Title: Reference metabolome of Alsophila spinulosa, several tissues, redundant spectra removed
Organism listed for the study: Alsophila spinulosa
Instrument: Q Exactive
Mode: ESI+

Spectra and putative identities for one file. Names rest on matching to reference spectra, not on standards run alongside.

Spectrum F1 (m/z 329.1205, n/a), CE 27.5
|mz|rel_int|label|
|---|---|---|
|69.034|22||
|97.028|20||
|98.975|21||
|98.984|25||
|123.044|83|C7H7O2+|
|137.059|29||
|163.039|32||
|167.068|999|C7H12NaO3+|
|185.042|59|C6H10NaO5+|
|329.120|821|C13H22NaO8+ precursor|
ID: C13H22NaO8+; most likely C13H22O8 as [M+Na]+. No structure assigned.

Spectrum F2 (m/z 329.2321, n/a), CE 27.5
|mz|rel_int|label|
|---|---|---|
|55.055|842|C4H7+|
|79.055|371|C6H7+|
|81.070|390|C6H9+|
|83.086|440|C6H11+|
|95.049|404|C6H7O+|
|97.102|536|C7H13+|
|107.086|298|C8H11+|
|125.096|302|C8H13O+|
|293.211|999|C18H29O3+|
|311.221|317||
ID: The ion is C18H33O5+.

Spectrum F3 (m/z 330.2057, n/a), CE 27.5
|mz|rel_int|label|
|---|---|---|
|117.070|76|C9H9+|
|119.085|64|C9H11+|
|145.101|178|C11H13+|
|173.096|64|C12H13O+|
|216.102|909|C13H14NO2+|
|244.133|427|C15H18NO2+|
|270.148|233|C17H20NO2+|
|298.180|328|C19H24NO2+|
|302.175|63|C18H24NO3+|
|330.206|999|C20H28NO3+ precursor|
ID: C20H28NO3+; most likely C20H27NO3 as [M+H]+. No structure assigned. Class: Benzene and substituted derivatives.
Candidates for C20H27NO3 [M+H]+, with the chance of each: CCOC1=C(c2cc(C)ccc2C)C(=O)NC12CCC(OC)CC2 48%; none of these 52%

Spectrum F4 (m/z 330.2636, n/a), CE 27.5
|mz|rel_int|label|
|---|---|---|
|55.055|498|C4H7+|
|67.055|883|C5H7+|
|69.071|361|C5H9+|
|79.055|637|C6H7+|
|81.070|999|C6H9+|
|91.055|475|C7H7+|
|93.070|883|C7H9+|
|95.086|502|C7H11+|
|107.086|402|C8H11+|
|195.138|330||
ID: C18H36NO4+; most likely C18H32O4 as [M+NH4]+. No structure assigned.

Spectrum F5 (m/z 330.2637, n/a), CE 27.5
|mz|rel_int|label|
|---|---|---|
|55.055|692|C4H7+|
|67.055|905|C5H7+|
|69.071|454|C5H9+|
|79.055|760|C6H7+|
|81.070|999|C6H9+|
|91.055|483|C7H7+|
|93.070|913|C7H9+|
|95.086|583|C7H11+|
|107.086|388|C8H11+|
|277.216|418|C18H29O2+|
ID: C18H36NO4+; most likely C18H32O4 as [M+NH4]+. No structure assigned.

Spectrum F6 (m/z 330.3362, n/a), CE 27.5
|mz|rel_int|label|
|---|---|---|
|57.071|115|C4H9+|
|70.066|186||
|71.086|45|C5H11+|
|85.102|16|C6H13+|
|88.076|209||
|102.092|59||
|106.087|106||
|286.312|7||
|312.325|93||
|330.336|999|C20H44NO2+ precursor|
ID: The ion is C20H44NO2+.

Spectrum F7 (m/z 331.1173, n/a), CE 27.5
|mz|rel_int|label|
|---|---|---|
|94.042|26||
|122.036|117|C7H6O2+•|
|137.060|999|C8H9O2+|
|331.117|62|C18H19O6+ precursor|
ID: C18H19O6+; most likely C18H18O6 as [M+H]+. No structure assigned.

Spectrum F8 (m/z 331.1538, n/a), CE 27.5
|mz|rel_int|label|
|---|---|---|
|91.055|351|C7H7+|
|105.070|228|C8H9+|
|119.049|278|C8H7O+|
|137.060|999|C8H9O2+|
|151.075|665|C9H11O2+|
|167.086|249|C13H11+|
|195.080|358|C14H11O+|
|227.106|346|C15H15O2+|
|255.102|217|C16H15O3+|
|287.128|353|C17H19O4+|
ID: The ion is C19H23O5+.

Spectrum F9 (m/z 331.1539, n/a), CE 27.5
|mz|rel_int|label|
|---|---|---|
|91.055|426|C7H7+|
|119.049|216|C8H7O+|
|129.070|231|C10H9+|
|137.060|999|C8H9O2+|
|151.075|700|C9H11O2+|
|167.085|268|C13H11+|
|189.091|256|C12H13O2+|
|195.080|356|C14H11O+|
|227.106|280|C15H15O2+|
|287.127|362|C17H19O4+|
ID: The ion is C19H23O5+.

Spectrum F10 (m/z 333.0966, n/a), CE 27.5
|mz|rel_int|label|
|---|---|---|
|107.049|111|C7H7O+|
|122.036|119|C7H6O2+•|
|137.060|999|C8H9O2+|
|153.070|184|C12H9+|
|163.039|104|C9H7O3+|
|181.064|194|C13H9O+|
|197.060|120|C13H9O2+|
|285.075|414|C16H13O5+|
|303.085|129||
|315.087|123|C17H15O6+|
ID: C17H17O7+; most likely C17H16O7 as [M+H]+. No structure assigned.
Candidates for C17H16O7 [M+H]+, with the chance of each: COc1cc(C2Oc3c(O)cc(C(=O)O)cc3C2CO)ccc1O (in silico) 19%; none of these 81%

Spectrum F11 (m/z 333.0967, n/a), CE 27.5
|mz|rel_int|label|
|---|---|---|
|109.029|294|C6H5O2+|
|133.028|249|C8H5O2+|
|135.044|449|C8H7O2+|
|137.060|999|C8H9O2+|
|147.044|537|C9H7O2+|
|149.060|390|C9H9O2+|
|150.068|598|C9H10O2+•|
|162.067|396|C10H10O2+•|
|285.075|536||
|315.086|528|C17H15O6+|
ID: Best formula C17H16O7 as [M+H]+; not identified further.

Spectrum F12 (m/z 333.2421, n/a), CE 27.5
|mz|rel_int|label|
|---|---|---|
|67.055|412|C5H7+|
|71.086|999|C5H11+|
|79.055|499|C6H7+|
|81.070|321|C6H9+|
|91.055|756|C7H7+|
|93.070|296|C7H9+|
|99.081|470|C6H11O+|
|105.070|309|C8H9+|
|117.070|705|C9H9+|
|151.111|326|C10H15O+|
ID: The ion is C21H33O3+.

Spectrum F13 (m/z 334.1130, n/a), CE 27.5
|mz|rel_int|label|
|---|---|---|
|65.039|142|C5H5+|
|69.034|93|C4H5O+|
|85.029|351|C4H5O2+|
|93.034|285|C6H5O+|
|97.029|101|C5H5O2+|
|109.029|89|C6H5O2+|
|111.044|811|C6H7O2+|
|127.039|74|C6H7O3+|
|137.023|394|C7H5O3+|
|155.034|999|C7H7O4+|
ID: The ion is C13H20NO9+.

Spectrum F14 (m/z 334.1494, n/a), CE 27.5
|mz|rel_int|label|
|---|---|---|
|91.055|22||
|119.049|26||
|122.036|67||
|137.060|999|C8H9O2+|
|147.044|47|C9H7O2+|
|149.006|44||
|179.070|25||
ID: The ion is C14H24NO8+.

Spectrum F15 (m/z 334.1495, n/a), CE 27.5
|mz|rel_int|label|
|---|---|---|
|94.042|21||
|122.036|67||
|126.091|35||
|137.060|999|C8H9O2+|
|154.086|34||
|172.096|31||
ID: The ion is C14H24NO8+. Class: Organooxygen compounds.

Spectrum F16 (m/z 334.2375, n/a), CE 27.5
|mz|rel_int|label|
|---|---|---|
|67.055|547|C5H7+|
|79.055|999|C6H7+|
|81.070|565|C6H9+|
|91.055|878|C7H7+|
|93.070|889|C7H9+|
|95.086|530|C7H11+|
|105.070|901|C8H9+|
|107.086|659|C8H11+|
|117.070|566|C9H9+|
|131.086|684|C10H11+|
ID: C20H32NO3+; most likely C20H28O3 as [M+NH4]+. No structure assigned.

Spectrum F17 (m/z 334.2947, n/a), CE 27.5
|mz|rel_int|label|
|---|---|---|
|56.050|72|C3H6N+|
|57.071|96|C4H9+|
|58.066|122|C3H8N+|
|74.061|66|C3H8NO+|
|88.076|650|C4H10NO+|
|132.102|195|C6H14NO2+|
|162.112|52|C7H16NO3+|
|242.247|470|C15H32NO+|
|286.274|182|C17H36NO2+|
|334.295|999|C18H40NO4+ precursor|
ID: The ion is C18H40NO4+. Class: Organonitrogen compounds.

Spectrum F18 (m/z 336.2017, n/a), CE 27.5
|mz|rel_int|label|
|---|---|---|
|56.966|111||
|57.034|108|C3H5O+|
|61.029|144|C2H5O2+|
|69.034|281|C4H5O+|
|81.034|128|C5H5O+|
|85.029|999|C4H5O2+|
|97.029|294|C5H5O2+|
|97.065|105|C6H9O+|
|127.039|195|C6H7O3+|
|145.050|173|C6H9O4+|
ID: C15H30NO7+; most likely C15H26O7 as [M+NH4]+. No structure assigned.

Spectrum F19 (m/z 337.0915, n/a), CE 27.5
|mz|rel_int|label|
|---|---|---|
|79.055|32||
|89.039|127|C7H5+|
|95.050|68|C6H7O+|
|107.049|51|C7H7O+|
|117.034|189|C8H5O+|
|135.044|424|C8H7O2+|
|145.028|223|C9H5O2+|
|163.039|999|C9H7O3+|
ID: C16H17O8+; most likely C16H16O8 as [M+H]+. No structure assigned. Class: Cinnamic acids and derivatives.
Candidates for C16H16O8 [M+H]+, with the chance of each: Dactylifric acid, O=C(C=Cc1ccc(O)c(O)c1)OC1C=C(C(=O)O)CC(O)C1O 14%; 3-Caffeoylquinic acid lactone, O=C(C=Cc1ccc(O)c(O)c1)OC1CC2(O)CC(OC2=O)C1O 9%; 4-o-caffeoylshikimic acid, O=C(C=Cc1ccc(O)c(O)c1)OC1C(O)C=C(C(=O)O)CC1O 7%; O=C(C=Cc1ccc(O)c(O)c1)OC12CC(O)C(O)C(C1)OC2=O 5%; none of these 65%

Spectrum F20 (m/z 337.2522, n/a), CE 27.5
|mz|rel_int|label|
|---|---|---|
|81.070|441|C6H9+|
|91.055|470|C7H7+|
|93.070|470|C7H9+|
|95.086|929|C7H11+|
|105.070|996|C8H9+|
|119.086|785|C9H11+|
|121.101|999|C9H13+|
|131.085|468|C10H11+|
|145.101|629|C11H13+|
|157.101|404|C12H13+|
ID: Tentative composition C24H33O+.

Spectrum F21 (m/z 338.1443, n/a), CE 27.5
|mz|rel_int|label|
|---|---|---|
|69.034|56|C4H5O+|
|71.050|240|C4H7O+|
|85.029|163|C4H5O2+|
|95.050|71|C6H7O+|
|97.029|76|C5H5O2+|
|99.044|999|C5H7O2+|
|113.060|174|C6H9O2+|
|115.075|69|C6H11O2+|
|141.054|194|C7H9O3+|
|159.065|872|C7H11O4+|
ID: C13H24NO9+; most likely C13H20O9 as [M+NH4]+. No structure assigned.

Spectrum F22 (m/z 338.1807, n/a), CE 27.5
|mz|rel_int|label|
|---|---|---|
|67.055|126|C5H7+|
|79.055|61|C6H7+|
|81.070|999|C6H9+|
|85.029|400|C4H5O2+|
|95.086|996|C7H11+|
|113.097|66|C7H13O+|
|123.081|701|C8H11O+|
|141.091|901|C8H13O2+|
|147.044|65||
|159.102|155|C8H15O3+|
ID: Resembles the [M+NH4]+ spectrum of [(2S,3R,4S,5S,6R)-3,4,5-trihydroxy-6-(hydroxymethyl)oxan-2-yl] (2E,6E)-8-hydroxy-2,6-dimethylocta-2,6-dienoate (CC(=CCO)CCC=C(C)C(=O)OC1OC(CO)C(O)C(O)C1O, m/z 364.1966); the precursor differs by -C2H2. Formula C14H24O8, [M+NH4]+. The link is tentative.

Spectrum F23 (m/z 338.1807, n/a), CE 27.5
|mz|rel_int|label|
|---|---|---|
|57.034|298|C3H5O+|
|69.071|893|C5H9+|
|71.086|159|C5H11+|
|85.029|129|C4H5O2+|
|85.065|218|C5H9O+|
|95.086|264|C7H11+|
|99.081|292|C6H11O+|
|141.091|999|C8H13O2+|
|147.044|147|C9H7O2+|
|159.101|337|C8H15O3+|
ID: C14H28NO8+; most likely C14H24O8 as [M+NH4]+. No structure assigned.

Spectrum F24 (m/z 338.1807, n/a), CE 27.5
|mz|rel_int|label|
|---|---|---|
|67.055|60|C5H7+|
|69.071|115|C5H9+|
|81.070|144|C6H9+|
|85.029|143|C4H5O2+|
|95.086|999|C7H11+|
|97.065|51||
|115.075|92||
|123.080|235|C8H11O+|
|141.091|268|C8H13O2+|
|159.101|309|C8H15O3+|
ID: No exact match. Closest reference: 2-Hydroxy-4-(2-hydroxyethyl)phenyl-beta-D-glucopyranoside, OCCc1ccc(OC2OC(CO)C(O)C(O)C2O)c(O)c1 ([M+NH4]+ 334.1496), shifted by +4.0313 (+H4). That gives C14H24O8 ([M+NH4]+). Probably four more hydrogens; the site is not known. The formula is firmer than the structure.

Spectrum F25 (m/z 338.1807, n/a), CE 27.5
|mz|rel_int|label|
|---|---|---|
|67.055|84|C5H7+|
|79.055|64|C6H7+|
|81.070|354|C6H9+|
|85.029|171|C4H5O2+|
|95.086|889|C7H11+|
|97.065|868|C6H9O+|
|113.096|67|C7H13O+|
|123.080|369|C8H11O+|
|141.091|999|C8H13O2+|
|159.102|229|C8H15O3+|
ID: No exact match. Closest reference: [(2S,3R,4S,5S,6R)-3,4,5-trihydroxy-6-(hydroxymethyl)oxan-2-yl] (2E,6E)-8-hydroxy-2,6-dimethylocta-2,6-dienoate, CC(=CCO)CCC=C(C)C(=O)OC1OC(CO)C(O)C(O)C1O ([M+NH4]+ 364.1966), shifted by -26.0157 (-C2H2). Formula C14H24O8, [M+NH4]+. The scaffold is a hypothesis.

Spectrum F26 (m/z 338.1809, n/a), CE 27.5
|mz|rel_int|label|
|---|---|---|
|69.071|196|C5H9+|
|81.070|233|C6H9+|
|85.029|247|C4H5O2+|
|95.086|999|C7H11+|
|99.081|111||
|113.096|151|C7H13O+|
|115.075|152||
|123.080|342|C8H11O+|
|141.091|506|C8H13O2+|
|159.101|346|C8H15O3+|
ID: Level 3: related to the [M+NH4]+ ion of 2-Hydroxy-4-(2-hydroxyethyl)phenyl-beta-D-glucopyranoside, OCCc1ccc(OC2OC(CO)C(O)C(O)C2O)c(O)c1, with +H4 (+4.0313 Da). Ion C14H28NO8+, neutral C14H24O8. Likely change: four more hydrogens. The scaffold is a hypothesis.

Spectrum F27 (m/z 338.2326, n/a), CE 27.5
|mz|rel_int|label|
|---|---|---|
|55.055|999|C4H7+|
|79.055|385|C6H7+|
|83.086|632|C6H11+|
|97.102|956|C7H13+|
|98.976|374||
|119.086|388|C9H11+|
|125.096|583|C8H13O+|
|203.127|493|C10H19O4+|
|271.169|373|C18H23O2+|
|303.195|497|C19H27O3+|
ID: C19H32NO4+; most likely C19H28O4 as [M+NH4]+. No structure assigned.

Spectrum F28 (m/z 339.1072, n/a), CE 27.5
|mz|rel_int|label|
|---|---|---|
|91.055|118|C7H7+|
|119.049|353|C8H7O+|
|147.044|999|C9H7O2+|
ID: The ion is C16H19O8+.

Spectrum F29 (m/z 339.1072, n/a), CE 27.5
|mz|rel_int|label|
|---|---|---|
|91.055|178|C7H7+|
|119.049|476|C8H7O+|
|147.044|999|C9H7O2+|
ID: The ion is C16H19O8+.

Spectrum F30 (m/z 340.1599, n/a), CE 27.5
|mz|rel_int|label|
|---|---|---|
|69.034|138|C4H5O+|
|69.071|803|C5H9+|
|85.029|243|C4H5O2+|
|97.065|324|C6H9O+|
|115.076|320|C6H11O2+|
|125.059|154|C7H9O2+|
|143.070|962|C7H11O3+|
|143.107|167|C8H15O2+|
|161.081|999|C7H13O4+|
|179.034|178|C9H7O4+|
ID: C13H26NO9+; most likely C13H22O9 as [M+NH4]+. No structure assigned.
Candidates for C13H22O9 [M+NH4]+, with the chance of each: O=C(O)CCCCCC(=O)OC1OC(CO)C(O)C(O)C1O (in silico) 18%; none of these 82%

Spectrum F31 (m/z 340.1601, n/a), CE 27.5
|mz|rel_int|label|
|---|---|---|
|55.055|372|C4H7+|
|69.034|480|C4H5O+|
|85.029|999|C4H5O2+|
|87.008|535|C3H3O3+|
|97.029|307|C5H5O2+|
|97.101|660|C7H13+|
|105.018|452|C3H5O4+|
|125.096|619|C8H13O+|
|127.039|490|C6H7O3+|
|143.107|682|C8H15O2+|
ID: C13H26NO9+; most likely C13H22O9 as [M+NH4]+. No structure assigned.

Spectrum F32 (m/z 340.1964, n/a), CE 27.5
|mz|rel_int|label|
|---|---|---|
|55.055|688|C4H7+|
|69.034|162|C4H5O+|
|83.086|525|C6H11+|
|85.029|300|C4H5O2+|
|97.102|999|C7H13+|
|107.086|144|C8H11+|
|114.092|187||
|125.096|996|C8H13O+|
|143.107|611|C8H15O2+|
|161.117|184|C8H17O3+|
ID: C14H30NO8+; most likely C14H26O8 as [M+NH4]+. No structure assigned. Class: Fatty Acyls.

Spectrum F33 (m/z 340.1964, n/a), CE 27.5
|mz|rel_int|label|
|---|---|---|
|55.055|174|C4H7+|
|59.050|26||
|69.034|64|C4H5O+|
|69.071|39||
|83.086|999|C6H11+|
|85.029|38||
|97.102|396|C7H13+|
|107.086|20||
|125.096|146|C8H13O+|
|143.107|524|C8H15O2+|
ID: C14H30NO8+; most likely C14H26O8 as [M+NH4]+. No structure assigned.

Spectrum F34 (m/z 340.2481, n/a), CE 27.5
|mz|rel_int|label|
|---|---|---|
|67.055|816|C5H7+|
|79.055|336|C6H7+|
|81.070|821|C6H9+|
|91.055|461|C7H7+|
|93.070|360|C7H9+|
|105.070|647|C8H9+|
|107.086|547|C8H11+|
|109.101|836|C8H13+|
|133.101|999|C10H13+|
|151.112|681|C10H15O+|
ID: The ion is C19H34NO4+.

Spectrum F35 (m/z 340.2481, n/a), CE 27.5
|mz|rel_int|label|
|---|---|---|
|67.055|315|C5H7+|
|81.070|999|C6H9+|
|91.055|414|C7H7+|
|95.086|326|C7H11+|
|105.071|407|C8H9+|
|109.065|346|C7H9O+|
|109.101|427|C8H13+|
|133.101|438|C10H13+|
|151.076|526|C9H11O2+|
|193.065|467||
ID: The ion is C19H34NO4+.

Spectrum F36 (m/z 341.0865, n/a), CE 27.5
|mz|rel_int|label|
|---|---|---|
|123.044|156|C7H7O2+|
|133.028|150|C8H5O2+|
|135.044|28|C8H7O2+|
|151.039|57|C8H7O3+|
|179.034|999|C9H7O4+|
ID: Neutral formula C15H16O9 ([M+H]+); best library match Esculin, SMILES O(c1cc2ccc(=O)oc2cc1O)C1OC(CO)C(O)C(O)C1O. The spectrum does not separate it from Cichoriin (O=c1ccc2cc(O)c(OC3OC(CO)C(O)C(O)C3O)cc2o1). Belongs to Phenylpropanoids and polyketides > Coumarins and derivatives.

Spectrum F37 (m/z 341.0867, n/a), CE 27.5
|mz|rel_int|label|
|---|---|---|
|123.044|161|C7H7O2+|
|133.028|146|C8H5O2+|
|135.044|23|C8H7O2+|
|151.039|59|C8H7O3+|
|179.034|999|C9H7O4+|
ID: [M+H]+ of Esculin (C15H16O9); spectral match. O=c1ccc2cc(OC3OC(CO)C(O)C(O)C3O)c(O)cc2o1 Ambiguous: Cichoriin (O=c1ccc2cc(O)c(OC3OC(CO)C(O)C(O)C3O)cc2o1) fits too. Belongs to Phenylpropanoids and polyketides / Coumarins and derivatives.

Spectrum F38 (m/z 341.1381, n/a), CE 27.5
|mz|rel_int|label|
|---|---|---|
|122.036|124|C7H6O2+•|
|137.060|999|C8H9O2+|
|175.075|138|C11H11O2+|
|187.075|183|C12H11O2+|
|203.085|132|C16H11+|
|219.080|149|C16H11O+|
|231.080|103||
|251.106|136||
|291.101|150||
|311.127|144||
ID: The ion is C20H21O5+.
